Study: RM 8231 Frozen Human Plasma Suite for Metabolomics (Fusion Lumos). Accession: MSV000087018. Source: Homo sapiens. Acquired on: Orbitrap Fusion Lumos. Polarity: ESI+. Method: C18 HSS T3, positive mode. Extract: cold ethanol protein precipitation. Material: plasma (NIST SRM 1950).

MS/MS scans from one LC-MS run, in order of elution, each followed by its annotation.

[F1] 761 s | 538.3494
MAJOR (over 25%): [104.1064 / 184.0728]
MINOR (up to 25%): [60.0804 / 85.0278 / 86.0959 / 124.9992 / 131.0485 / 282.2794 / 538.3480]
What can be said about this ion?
Peaks explained: 184.0728 C5H15NO4P+, 104.1064 C5H14NO+. [M+H]+ of LPC 18:1;O, C26H52NO8P.

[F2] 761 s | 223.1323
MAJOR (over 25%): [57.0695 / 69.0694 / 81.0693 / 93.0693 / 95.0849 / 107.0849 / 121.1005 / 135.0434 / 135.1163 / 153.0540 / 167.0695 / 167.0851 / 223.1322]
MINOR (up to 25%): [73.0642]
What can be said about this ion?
Composition C13H19O3+; not identified further.

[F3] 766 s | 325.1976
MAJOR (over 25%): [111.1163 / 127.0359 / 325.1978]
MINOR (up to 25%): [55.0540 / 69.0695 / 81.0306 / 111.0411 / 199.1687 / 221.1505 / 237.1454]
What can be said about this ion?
C16H30NaO5+; most likely C16H30O5 as [M+Na]+. No structure assigned. Class: Carboxylic acids and derivatives.

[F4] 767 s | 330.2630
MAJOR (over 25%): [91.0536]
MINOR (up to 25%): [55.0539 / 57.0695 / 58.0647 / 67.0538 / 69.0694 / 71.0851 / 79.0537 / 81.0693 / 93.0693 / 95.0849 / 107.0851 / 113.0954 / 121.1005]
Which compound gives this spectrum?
Assigned ions: 95.0849 C7H11+, 91.0536 C7H7+. Composition C18H36NO4+; not identified further.

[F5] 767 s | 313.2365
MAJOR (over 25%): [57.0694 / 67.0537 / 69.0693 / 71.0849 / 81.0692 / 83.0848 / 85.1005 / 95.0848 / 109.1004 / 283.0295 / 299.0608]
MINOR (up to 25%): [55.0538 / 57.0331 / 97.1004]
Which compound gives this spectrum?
Composition C18H33O4+; not identified further.
